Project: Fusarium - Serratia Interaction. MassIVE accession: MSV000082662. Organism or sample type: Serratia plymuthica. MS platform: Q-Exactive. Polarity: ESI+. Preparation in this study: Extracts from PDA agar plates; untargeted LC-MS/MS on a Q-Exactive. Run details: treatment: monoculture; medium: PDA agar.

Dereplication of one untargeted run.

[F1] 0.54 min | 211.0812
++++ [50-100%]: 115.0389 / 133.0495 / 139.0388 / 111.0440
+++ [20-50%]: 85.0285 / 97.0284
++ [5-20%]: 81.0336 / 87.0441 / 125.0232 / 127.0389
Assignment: C7H15O7+; most likely C7H14O7 as [M+H]+. No structure assigned.
Structure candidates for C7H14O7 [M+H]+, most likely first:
- methyl 2,3,4,5,6-pentahydroxyhexanoate, COC(=O)C(O)C(O)C(O)C(O)CO, p=0.21
- not listed, p=0.79
Peak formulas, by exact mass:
- m/z 81.0336 C5H5O+
- m/z 85.0285 C4H5O2+
- m/z 87.0441 C4H7O2+
- m/z 97.0284 C5H5O2+
- m/z 111.0440 C6H7O2+
- m/z 115.0389 C5H7O3+
- m/z 125.0232 C6H5O3+
- m/z 127.0389 C6H7O3+
- m/z 133.0495 C5H9O4+
- m/z 139.0388 C7H7O3+

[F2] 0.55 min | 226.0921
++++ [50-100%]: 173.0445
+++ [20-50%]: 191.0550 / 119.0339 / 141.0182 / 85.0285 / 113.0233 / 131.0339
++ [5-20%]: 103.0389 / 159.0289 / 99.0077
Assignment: C7H16NO7+; most likely C7H12O7 as [M+NH4]+. No structure assigned.
Peak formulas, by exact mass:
- m/z 85.0285 C4H5O2+
- m/z 99.0077 C4H3O3+
- m/z 103.0389 C4H7O3+
- m/z 113.0233 C5H5O3+
- m/z 119.0339 C4H7O4+
- m/z 131.0339 C5H7O4+
- m/z 141.0182 C6H5O4+
- m/z 159.0289 C6H7O5+
- m/z 173.0445 C7H9O5+
- m/z 191.0550 C7H11O6+

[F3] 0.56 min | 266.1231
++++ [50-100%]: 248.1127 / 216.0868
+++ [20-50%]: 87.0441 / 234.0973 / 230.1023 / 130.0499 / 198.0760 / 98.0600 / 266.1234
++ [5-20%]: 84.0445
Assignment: C10H20NO7+; most likely C10H19NO7 as [M+H]+. No structure assigned.
Structure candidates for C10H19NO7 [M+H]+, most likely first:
- O=C(O)CCCC(NCC(O)C(O)CO)C(=O)O, p=0.09
- 1-[(3-carboxypropyl)amino]-1-deoxy-fructofuranose, O=C(O)CCCNCC1(O)OC(CO)C(O)C1O, p=0.03
- not listed, p=0.88
Peak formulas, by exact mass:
- m/z 84.0445 C4H6NO+
- m/z 87.0441 C4H7O2+
- m/z 98.0600 C5H8NO+
- m/z 130.0499 C5H8NO3+
- m/z 198.0760 C9H12NO4+
- m/z 216.0868 C9H14NO5+
- m/z 230.1023 C10H16NO5+
- m/z 234.0973 C9H16NO6+
- m/z 248.1127 C10H18NO6+
- m/z 266.1234 C10H20NO7+ precursor

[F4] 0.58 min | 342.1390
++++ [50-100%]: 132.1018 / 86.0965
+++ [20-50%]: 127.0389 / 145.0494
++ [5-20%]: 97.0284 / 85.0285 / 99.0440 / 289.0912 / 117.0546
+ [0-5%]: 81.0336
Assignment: Ion formula C12H24NO10+; adduct and structure open.
Peak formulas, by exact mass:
- m/z 81.0336 C5H5O+
- m/z 85.0285 C4H5O2+
- m/z 97.0284 C5H5O2+
- m/z 99.0440 C5H7O2+
- m/z 117.0546 C5H9O3+
- m/z 127.0389 C6H7O3+
- m/z 145.0494 C6H9O4+
- m/z 289.0912 C12H17O8+

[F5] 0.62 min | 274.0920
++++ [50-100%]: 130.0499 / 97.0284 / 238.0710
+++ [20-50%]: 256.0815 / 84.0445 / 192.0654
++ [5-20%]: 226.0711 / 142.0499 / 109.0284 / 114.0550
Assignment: Ion formula C11H16NO7+; adduct and structure open. Class: Carboxylic acids and derivatives.
Peak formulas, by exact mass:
- m/z 84.0445 C4H6NO+
- m/z 97.0284 C5H5O2+
- m/z 109.0284 C6H5O2+
- m/z 114.0550 C5H8NO2+
- m/z 130.0499 C5H8NO3+
- m/z 142.0499 C6H8NO3+
- m/z 192.0654 C10H10NO3+
- m/z 226.0711 C10H12NO5+
- m/z 238.0710 C11H12NO5+
- m/z 256.0815 C11H14NO6+

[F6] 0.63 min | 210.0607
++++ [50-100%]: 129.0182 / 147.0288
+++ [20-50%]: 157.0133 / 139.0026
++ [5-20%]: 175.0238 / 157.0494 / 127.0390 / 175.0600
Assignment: Level 2: Citric acid | C6H8O7 | [M+NH4]+ | O=C(O)CC(O)(CC(=O)O)C(=O)O.
Peak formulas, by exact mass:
- m/z 129.0182 C5H5O4+
- m/z 147.0288 C5H7O5+
- m/z 157.0133 C6H5O5+
- m/z 175.0238 C6H7O6+

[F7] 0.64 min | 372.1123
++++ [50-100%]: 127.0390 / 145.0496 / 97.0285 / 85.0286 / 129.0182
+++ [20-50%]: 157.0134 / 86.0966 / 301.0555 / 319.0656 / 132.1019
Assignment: Ion formula C12H22NO12+; adduct and structure open.
Peak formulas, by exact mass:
- m/z 85.0286 C4H5O2+
- m/z 97.0285 C5H5O2+
- m/z 127.0390 C6H7O3+
- m/z 129.0182 C5H5O4+
- m/z 145.0496 C6H9O4+
- m/z 157.0134 C6H5O5+
- m/z 301.0555 C12H13O9+
- m/z 319.0656 C12H15O10+

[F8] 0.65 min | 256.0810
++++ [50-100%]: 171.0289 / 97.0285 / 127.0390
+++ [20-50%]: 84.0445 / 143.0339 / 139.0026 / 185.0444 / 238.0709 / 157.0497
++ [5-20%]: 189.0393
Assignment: Ion formula C11H14NO6+; adduct and structure open. Another ion of the same compound would help confirm this.
Peak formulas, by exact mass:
- m/z 84.0445 C4H6NO+
- m/z 97.0285 C5H5O2+
- m/z 127.0390 C6H7O3+
- m/z 143.0339 C6H7O4+
- m/z 157.0497 C7H9O4+
- m/z 171.0289 C7H7O5+
- m/z 185.0444 C8H9O5+
- m/z 189.0393 C7H9O6+
- m/z 238.0709 C11H12NO5+

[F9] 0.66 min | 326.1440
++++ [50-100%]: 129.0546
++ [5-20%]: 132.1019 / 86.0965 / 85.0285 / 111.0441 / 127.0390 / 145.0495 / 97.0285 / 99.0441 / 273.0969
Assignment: C12H24NO9+; most likely C12H20O9 as [M+NH4]+. No structure assigned.
Peak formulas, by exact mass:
- m/z 85.0285 C4H5O2+
- m/z 97.0285 C5H5O2+
- m/z 99.0441 C5H7O2+
- m/z 111.0441 C6H7O2+
- m/z 127.0390 C6H7O3+
- m/z 129.0546 C6H9O3+
- m/z 145.0495 C6H9O4+
- m/z 273.0969 C12H17O7+

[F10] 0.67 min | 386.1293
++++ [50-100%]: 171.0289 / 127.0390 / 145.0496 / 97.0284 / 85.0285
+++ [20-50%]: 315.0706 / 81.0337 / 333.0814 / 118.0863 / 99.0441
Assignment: Ion formula C13H24NO12+; adduct and structure open.
Peak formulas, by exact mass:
- m/z 81.0337 C5H5O+
- m/z 85.0285 C4H5O2+
- m/z 97.0284 C5H5O2+
- m/z 99.0441 C5H7O2+
- m/z 127.0390 C6H7O3+
- m/z 145.0496 C6H9O4+
- m/z 171.0289 C7H7O5+
- m/z 315.0706 C13H15O9+
- m/z 333.0814 C13H17O10+

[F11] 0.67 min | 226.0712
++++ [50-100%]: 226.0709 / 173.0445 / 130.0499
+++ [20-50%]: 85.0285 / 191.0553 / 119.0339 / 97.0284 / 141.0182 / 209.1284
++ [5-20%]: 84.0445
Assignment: Ion formula probably C10H12NO5+.
Peak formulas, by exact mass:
- m/z 84.0445 C4H6NO+
- m/z 85.0285 C4H5O2+
- m/z 97.0284 C5H5O2+
- m/z 119.0339 C4H7O4+
- m/z 130.0499 C5H8NO3+
- m/z 141.0182 C6H5O4+
- m/z 173.0445 C7H9O5+
- m/z 226.0709 C10H12NO5+ precursor

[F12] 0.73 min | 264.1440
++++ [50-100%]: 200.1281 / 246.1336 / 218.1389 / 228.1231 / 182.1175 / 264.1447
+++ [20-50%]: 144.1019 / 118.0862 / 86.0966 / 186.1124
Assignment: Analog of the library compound (CC(C)CC(NC(C=O)C(O)C(O)C(O)CO)C(=O)O); mass difference -30.0106, -CH2O. Ion C11H22NO6+, neutral C11H21NO6. The formula is firmer than the structure.
Peak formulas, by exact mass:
- m/z 86.0966 C5H12N+
- m/z 144.1019 C7H14NO2+
- m/z 182.1175 C10H16NO2+
- m/z 186.1124 C9H16NO3+
- m/z 200.1281 C10H18NO3+
- m/z 218.1389 C10H20NO4+
- m/z 228.1231 C11H18NO4+
- m/z 246.1336 C11H20NO5+
- m/z 264.1447 C11H22NO6+ precursor
